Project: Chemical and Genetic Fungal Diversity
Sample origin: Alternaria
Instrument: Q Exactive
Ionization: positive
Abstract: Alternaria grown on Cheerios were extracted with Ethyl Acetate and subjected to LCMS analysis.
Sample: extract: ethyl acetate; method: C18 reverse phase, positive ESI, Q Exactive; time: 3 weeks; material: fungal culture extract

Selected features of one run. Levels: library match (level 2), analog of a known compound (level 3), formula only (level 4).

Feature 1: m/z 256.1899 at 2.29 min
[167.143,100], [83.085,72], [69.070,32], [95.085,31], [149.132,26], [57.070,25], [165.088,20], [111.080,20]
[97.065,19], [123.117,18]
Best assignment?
Assigned ions: 167.143 C11H19O+, 149.132 C11H17+, 95.085 C7H11+, 83.085 C6H11+, 69.070 C5H9+, 57.070 C4H9+. Composition C14H26NO3+; not identified further. Estimated probability 1.00.

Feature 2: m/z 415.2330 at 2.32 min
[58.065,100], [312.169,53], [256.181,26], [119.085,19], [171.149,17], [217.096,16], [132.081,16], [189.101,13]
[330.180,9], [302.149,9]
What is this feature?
[M+H]+ of C22H30N4O4. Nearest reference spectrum Tentoxin, CC(C)CC1NC(=O)C(C)N(C)C(=O)CNC(=O)C(=Cc2ccccc2)N(C)C1=O; the fit is partial, so an isomer is as likely.

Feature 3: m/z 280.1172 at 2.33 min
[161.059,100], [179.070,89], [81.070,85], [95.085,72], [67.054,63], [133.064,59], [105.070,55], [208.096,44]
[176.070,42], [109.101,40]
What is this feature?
Ion formula probably C14H18NO5+. Estimated probability 0.64.
Structure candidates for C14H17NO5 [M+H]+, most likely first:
  C=C1C(O)C2(C(=O)N1OC)C(=CCC)C=CC(=O)C2O 21%
  other 79%

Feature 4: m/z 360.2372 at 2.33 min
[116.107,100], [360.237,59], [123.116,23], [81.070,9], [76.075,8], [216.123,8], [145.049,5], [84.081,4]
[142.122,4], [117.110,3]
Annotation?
Composition C18H34NO6+; not identified further. Estimated probability 0.97.

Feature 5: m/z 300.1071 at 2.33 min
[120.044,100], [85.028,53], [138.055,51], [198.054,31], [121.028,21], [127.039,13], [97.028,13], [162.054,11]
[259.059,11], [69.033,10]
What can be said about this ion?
Composition C13H18NO7+; not identified further. Estimated probability 1.00.

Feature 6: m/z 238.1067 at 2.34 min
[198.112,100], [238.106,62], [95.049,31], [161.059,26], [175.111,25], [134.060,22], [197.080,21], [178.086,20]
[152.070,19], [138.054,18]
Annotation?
Composition C12H16NO4+; not identified further. Estimated probability 0.99.

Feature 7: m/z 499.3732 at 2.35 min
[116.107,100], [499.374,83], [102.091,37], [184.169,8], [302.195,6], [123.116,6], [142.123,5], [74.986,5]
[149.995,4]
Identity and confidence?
Ion C27H51N2O6+, likely [M+H]+ of C27H50N2O6; structure open. Estimated probability 0.95.

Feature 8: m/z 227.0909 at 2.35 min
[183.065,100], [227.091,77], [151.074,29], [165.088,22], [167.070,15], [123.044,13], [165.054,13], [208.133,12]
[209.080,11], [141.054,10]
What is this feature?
Ion C11H15O5+, likely [M+H]+ of C11H14O5; structure open. Estimated probability 0.95.
Structure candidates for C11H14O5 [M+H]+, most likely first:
  pyrenocine B, COc1cc(=O)oc(C)c1C(=O)CC(C)O 10%
  Isochlamydosporol, COc1cc(=O)oc2c1C(O)OC(C)C2C 5%
  Cc1c(O)c2c(oc1=O)C(C)(O)C(C)OC2 4%
  1-(3-acetyl-5-methoxyfuran-2-yl)-3-hydroxybutan-1-one, COc1cc(C(C)=O)c(C(=O)CC(C)O)o1 3%
  other 78%

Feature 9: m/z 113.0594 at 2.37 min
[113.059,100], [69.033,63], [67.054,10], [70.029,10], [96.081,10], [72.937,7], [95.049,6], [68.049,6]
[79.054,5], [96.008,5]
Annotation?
Composition C6H9O2+; not identified further. Estimated probability 1.00.
Structure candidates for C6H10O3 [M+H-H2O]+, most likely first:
  (Hydroxyethyl)methacrylate, C=C(C)C(=O)OCCO 14%
  other 86%

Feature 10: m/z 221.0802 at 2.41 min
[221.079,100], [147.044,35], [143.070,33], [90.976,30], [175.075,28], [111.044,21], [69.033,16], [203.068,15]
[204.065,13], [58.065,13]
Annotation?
Composition C12H13O4+; not identified further. Estimated probability 0.99.

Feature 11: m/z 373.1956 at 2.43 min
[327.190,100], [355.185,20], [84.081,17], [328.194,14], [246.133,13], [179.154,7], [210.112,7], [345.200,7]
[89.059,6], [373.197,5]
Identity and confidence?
Ion C17H29N2O7+, likely [M+H]+ of C17H28N2O7; structure open. Estimated probability 0.94.

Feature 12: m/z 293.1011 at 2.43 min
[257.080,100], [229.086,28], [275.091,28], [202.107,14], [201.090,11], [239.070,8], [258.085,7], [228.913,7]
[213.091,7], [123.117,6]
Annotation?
C15H16O6, [M+H]+: Altenuene or an isomer (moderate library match). COc1cc(O)c2c(c1)C1=CC(O)C(O)CC1(C)OC2=O
